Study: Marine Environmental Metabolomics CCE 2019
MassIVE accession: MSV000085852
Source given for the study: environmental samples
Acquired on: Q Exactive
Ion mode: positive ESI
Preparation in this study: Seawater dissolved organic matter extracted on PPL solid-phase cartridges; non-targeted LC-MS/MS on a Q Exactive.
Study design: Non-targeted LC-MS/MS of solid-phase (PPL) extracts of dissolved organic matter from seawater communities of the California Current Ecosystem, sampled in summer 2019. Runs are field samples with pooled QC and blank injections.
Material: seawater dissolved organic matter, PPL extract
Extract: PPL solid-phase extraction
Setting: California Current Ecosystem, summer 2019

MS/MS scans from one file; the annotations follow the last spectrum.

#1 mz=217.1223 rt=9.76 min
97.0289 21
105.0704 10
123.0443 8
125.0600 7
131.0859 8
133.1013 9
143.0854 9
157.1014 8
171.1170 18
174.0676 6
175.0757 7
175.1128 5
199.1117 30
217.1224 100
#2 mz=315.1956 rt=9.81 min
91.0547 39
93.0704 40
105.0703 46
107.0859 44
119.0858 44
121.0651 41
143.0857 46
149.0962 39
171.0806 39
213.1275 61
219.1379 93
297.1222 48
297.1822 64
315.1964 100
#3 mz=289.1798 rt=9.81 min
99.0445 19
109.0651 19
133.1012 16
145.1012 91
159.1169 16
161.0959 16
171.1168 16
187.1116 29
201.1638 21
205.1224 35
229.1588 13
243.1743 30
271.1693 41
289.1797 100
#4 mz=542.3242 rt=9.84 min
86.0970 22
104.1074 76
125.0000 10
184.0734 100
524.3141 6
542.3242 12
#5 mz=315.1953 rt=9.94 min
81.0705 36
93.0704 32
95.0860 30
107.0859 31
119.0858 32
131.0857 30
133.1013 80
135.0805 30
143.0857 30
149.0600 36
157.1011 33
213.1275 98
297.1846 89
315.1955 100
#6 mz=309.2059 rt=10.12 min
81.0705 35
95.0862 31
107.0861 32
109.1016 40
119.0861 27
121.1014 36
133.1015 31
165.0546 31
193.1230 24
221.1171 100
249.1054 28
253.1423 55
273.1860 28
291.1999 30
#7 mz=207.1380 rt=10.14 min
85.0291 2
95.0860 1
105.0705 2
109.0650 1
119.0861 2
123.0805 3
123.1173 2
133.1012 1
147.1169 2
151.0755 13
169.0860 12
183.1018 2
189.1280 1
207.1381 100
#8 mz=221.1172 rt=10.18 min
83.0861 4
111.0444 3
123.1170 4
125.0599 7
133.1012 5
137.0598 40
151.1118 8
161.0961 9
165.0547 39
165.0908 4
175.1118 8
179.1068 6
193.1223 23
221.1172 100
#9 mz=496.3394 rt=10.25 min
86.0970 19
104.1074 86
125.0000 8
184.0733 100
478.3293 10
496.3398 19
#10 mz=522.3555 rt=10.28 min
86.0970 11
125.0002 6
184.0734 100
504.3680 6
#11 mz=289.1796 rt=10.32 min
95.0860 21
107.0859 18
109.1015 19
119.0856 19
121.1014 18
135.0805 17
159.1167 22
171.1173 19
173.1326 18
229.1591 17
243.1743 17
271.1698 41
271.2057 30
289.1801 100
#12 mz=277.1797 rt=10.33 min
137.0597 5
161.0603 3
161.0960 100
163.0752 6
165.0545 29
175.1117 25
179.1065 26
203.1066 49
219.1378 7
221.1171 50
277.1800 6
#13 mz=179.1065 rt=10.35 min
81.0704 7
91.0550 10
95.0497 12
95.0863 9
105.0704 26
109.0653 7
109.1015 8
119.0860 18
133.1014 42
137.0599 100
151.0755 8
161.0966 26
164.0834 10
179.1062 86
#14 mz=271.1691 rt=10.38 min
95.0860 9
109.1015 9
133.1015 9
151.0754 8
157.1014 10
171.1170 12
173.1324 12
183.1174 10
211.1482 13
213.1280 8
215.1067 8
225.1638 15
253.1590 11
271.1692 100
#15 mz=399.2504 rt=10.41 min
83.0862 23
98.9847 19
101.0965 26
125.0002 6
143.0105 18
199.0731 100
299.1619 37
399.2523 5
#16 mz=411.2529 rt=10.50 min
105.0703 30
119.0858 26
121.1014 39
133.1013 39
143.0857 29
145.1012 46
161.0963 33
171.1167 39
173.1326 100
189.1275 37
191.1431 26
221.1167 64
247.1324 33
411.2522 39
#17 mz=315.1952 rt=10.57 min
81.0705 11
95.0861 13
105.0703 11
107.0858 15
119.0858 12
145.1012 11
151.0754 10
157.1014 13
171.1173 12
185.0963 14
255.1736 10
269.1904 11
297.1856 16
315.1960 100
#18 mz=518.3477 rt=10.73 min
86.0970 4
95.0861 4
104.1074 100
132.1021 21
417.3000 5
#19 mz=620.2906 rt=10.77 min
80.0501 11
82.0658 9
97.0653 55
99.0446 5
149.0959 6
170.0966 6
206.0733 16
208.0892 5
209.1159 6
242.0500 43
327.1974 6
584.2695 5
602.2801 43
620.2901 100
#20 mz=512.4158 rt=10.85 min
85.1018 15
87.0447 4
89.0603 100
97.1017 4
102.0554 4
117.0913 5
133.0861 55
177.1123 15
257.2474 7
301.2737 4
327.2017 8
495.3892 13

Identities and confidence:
1 (217.1223): Ion formula C14H17O2+; adduct and structure open.
Peaks:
97.0289: C5H5O2+
105.0704: C8H9+
123.0443: C7H7O2+ (C7H10 lost)
125.0600: C7H9O2+ (C7H8 lost)
131.0859: C10H11+ (C4H6O2 lost)
143.0854: C11H11+ (C3H6O2 lost)
157.1014: C12H13+ (C2H4O2 lost)
171.1170: C13H15+ (CH2O2 lost)
174.0676: C11H10O2+•
175.0757: C11H11O2+ (C3H6 lost)
175.1128: C12H15O+ (C2H2O lost)
199.1117: C14H15O+ (H2O lost)
217.1224: precursor
2 (315.1956): Ion formula C20H27O3+; adduct and structure open.
Peaks:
91.0547: C7H7+
93.0704: C7H9+
105.0703: C8H9+
107.0859: C8H11+
119.0858: C9H11+
121.0651: C8H9O+
143.0857: C11H11+
149.0962: C10H13O+
171.0806: C12H11O+
213.1275: C15H17O+
219.1379: C14H19O2+ (C6H8O lost)
315.1964: precursor
3 (289.1798): Ion formula C18H25O3+; adduct and structure open.
Peaks:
99.0445: C5H7O2+
109.0651: C7H9O+
159.1169: C12H15+
161.0959: C11H13O+
171.1168: C13H15+
187.1116: C13H15O+
201.1638: C15H21+ (C3H4O3 lost)
205.1224: C13H17O2+ (C5H8O lost)
229.1588: C16H21O+ (C2H4O2 lost)
243.1743: C17H23O+ (CH2O2 lost)
271.1693: C18H23O2+ (H2O lost)
289.1797: precursor
4 (542.3242): [M+H]+ of LPC 20:5, C28H48NO7P (rule-based lipid annotation). The chain is known only by its carbons and double bonds.
Peaks:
86.0970: C5H12N+
104.1074: C5H14NO+
125.0000: C2H6O4P+
184.0734: C5H15NO4P+
524.3141: C28H47NO6P+ (H2O lost)
542.3242: precursor
5 (315.1953): Ion formula C20H27O3+; adduct and structure open. (p = 1.00).
Peaks:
81.0705: C6H9+
93.0704: C7H9+
95.0860: C7H11+
107.0859: C8H11+
119.0858: C9H11+
131.0857: C10H11+
135.0805: C9H11O+
143.0857: C11H11+
149.0600: C9H9O2+
157.1011: C12H13+
213.1275: C15H17O+
315.1955: precursor
6 (309.2059): Ion formula C18H29O4+; adduct and structure open.
Peaks:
81.0705: C6H9+
95.0862: C7H11+
107.0861: C8H11+
109.1016: C8H13+
119.0861: C9H11+
121.1014: C9H13+
165.0546: C9H9O3+
193.1230: C12H17O2+
221.1171: C13H17O3+ (C5H12O lost)
273.1860: C18H25O2+ (2 H2O lost)
7 (207.1380): Ion formula C13H19O2+; adduct and structure open.
Peaks:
85.0291: C4H5O2+
95.0860: C7H11+
105.0705: C8H9+
109.0650: C7H9O+ (C6H10O lost)
119.0861: C9H11+ (C4H8O2 lost)
123.0805: C8H11O+ (C5H8O lost)
123.1173: C9H15+ (C4H4O2 lost)
147.1169: C11H15+ (C2H4O2 lost)
151.0755: C9H11O2+ (C4H8 lost)
189.1280: C13H17O+ (H2O lost)
207.1381: precursor
8 (221.1172): Ion formula C13H17O3+; adduct and structure open. (p = 1.00).
Peaks:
83.0861: C6H11+
111.0444: C6H7O2+
123.1170: C9H15+ (C4H2O3 lost)
125.0599: C7H9O2+ (C6H8O lost)
137.0598: C8H9O2+ (C5H8O lost)
151.1118: C10H15O+ (C3H2O2 lost)
161.0961: C11H13O+ (C2H4O2 lost)
165.0547: C9H9O3+ (C4H8 lost)
165.0908: C10H13O2+ (C3H4O lost)
175.1118: C12H15O+ (CH2O2 lost)
179.1068: C11H15O2+ (C2H2O lost)
193.1223: C12H17O2+ (CO lost)
221.1172: precursor
9 (496.3394): LPC 16:0, C24H50NO7P, [M+H]+; lysophosphatidylcholine by its class-specific fragments.
Peaks:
86.0970: C5H12N+
104.1074: C5H14NO+
125.0000: C2H6O4P+
184.0733: C5H15NO4P+
496.3398: precursor
10 (522.3555): Level 3: LPC 18:1 | C26H52NO7P | [M+H]+.
Peaks:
86.0970: C5H12N+
125.0002: C2H6O4P+
184.0734: C5H15NO4P+
11 (289.1796): Ion formula C18H25O3+; adduct and structure open.
Peaks:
95.0860: C7H11+
107.0859: C8H11+
109.1015: C8H13+
119.0856: C9H11+
121.1014: C9H13+
135.0805: C9H11O+
159.1167: C12H15+
171.1173: C13H15+
173.1326: C13H17+
229.1591: C16H21O+ (C2H4O2 lost)
243.1743: C17H23O+ (CH2O2 lost)
271.1698: C18H23O2+ (H2O lost)
289.1801: precursor
12 (277.1797): Ion formula C17H25O3+; adduct and structure open.
Structure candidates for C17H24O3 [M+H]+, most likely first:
CC(C)(C)C1=CC(=CC(=O)CO)C=C(C(C)(C)C)C1=O (10%)
something else (90%)
Peaks:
137.0597: C8H9O2+
161.0960: C11H13O+
163.0752: C10H11O2+
165.0545: C9H9O3+
175.1117: C12H15O+
179.1065: C11H15O2+ (C6H10O lost)
203.1066: C13H15O2+ (C4H10O lost)
219.1378: C14H19O2+ (C3H6O lost)
221.1171: C13H17O3+ (C4H8 lost)
277.1800: precursor
13 (179.1065): Ion formula C11H15O2+; adduct and structure open. (p = 1.00) Possibly an in-source product of 12.
Peaks:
81.0704: C6H9+ (C5H6O2 lost)
91.0550: C7H7+ (C4H8O2 lost)
95.0497: C6H7O+ (C5H8O lost)
95.0863: C7H11+ (C4H4O2 lost)
105.0704: C8H9+ (C3H6O2 lost)
109.0653: C7H9O+ (C4H6O lost)
109.1015: C8H13+ (C3H2O2 lost)
119.0860: C9H11+ (C2H4O2 lost)
137.0599: C8H9O2+ (C3H6 lost)
151.0755: C9H11O2+ (C2H4 lost)
161.0966: C11H13O+ (H2O lost)
164.0834: C10H12O2+•
179.1062: precursor
14 (271.1691): Ion formula C18H23O2+; adduct and structure open.
Peaks:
95.0860: C7H11+
109.1015: C8H13+
151.0754: C9H11O2+
157.1014: C12H13+
171.1170: C13H15+
173.1324: C13H17+ (C5H6O2 lost)
183.1174: C14H15+ (C4H8O2 lost)
211.1482: C16H19+ (C2H4O2 lost)
213.1280: C15H17O+ (C3H6O lost)
215.1067: C14H15O2+ (C4H8 lost)
225.1638: C17H21+ (CH2O2 lost)
253.1590: C18H21O+ (H2O lost)
271.1692: precursor
15 (399.2504): Level 2: Tri(butoxyethyl)phosphate | C18H39O7P | [M+H]+ | CCCCOCCOP(=O)(OCCOCCCC)OCCOCCCC.
Peaks:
83.0862: C6H11+
98.9847: H4O4P+
101.0965: C6H13O+ (piece *CCOCCCC)
125.0002: C2H6O4P+
143.0105: C2H8O5P+
199.0731: C6H16O5P+
299.1619: C12H28O6P+ (piece *OP(=O)(OCCOCCCC)OCCOCCCC)
399.2523: precursor
16 (411.2529): Ion formula C26H35O4+; adduct and structure open.
Peaks:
105.0703: C8H9+
119.0858: C9H11+
121.1014: C9H13+
143.0857: C11H11+
161.0963: C11H13O+
171.1167: C13H15+
173.1326: C13H17+
189.1275: C13H17O+
191.1431: C13H19O+
411.2522: precursor
17 (315.1952): Ion formula C20H27O3+; adduct and structure open.
Peaks:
81.0705: C6H9+
95.0861: C7H11+
105.0703: C8H9+
107.0858: C8H11+
119.0858: C9H11+
151.0754: C9H11O2+
157.1014: C12H13+
171.1173: C13H15+
185.0963: C13H13O+
269.1904: C19H25O+ (CH2O2 lost)
297.1856: C20H25O2+ (H2O lost)
315.1960: precursor
18 (518.3477): Tentative composition C30H48NO6+. (p = 0.75).
Peaks:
86.0970: C5H12N+
104.1074: C5H14NO+
132.1021: C6H14NO2+
19 (620.2906): Level 4: C31H35F2N9O3 | [M+H]+.
Peaks:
82.0658: C5H8N+
97.0653: C6H9O+
99.0446: C5H7O2+
206.0733: C10H9FN3O+
242.0500: C8H6F2N5O2+
327.1974: C21H27O3+
584.2695: C31H32F2N9O+ (2 H2O lost)
602.2801: C31H34F2N9O2+ (H2O lost)
620.2901: precursor
20 (512.4158): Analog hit: Polidocanol | CCCCCCCCCCCCOCCOCCOCCOCCOCCOCCOCCOCCOCCO | [M+NH4]+ | delta -88.0524 | -C4H8O2. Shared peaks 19, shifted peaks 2. Formula C26H54O8, [M+NH4]+. The link is tentative.
Peaks:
85.1018: C6H13+
87.0447: C4H7O2+
89.0603: C4H9O2+
97.1017: C7H13+
117.0913: C6H13O2+
177.1123: C8H17O4+
257.2474: C16H33O2+
327.2017: C14H31O8+
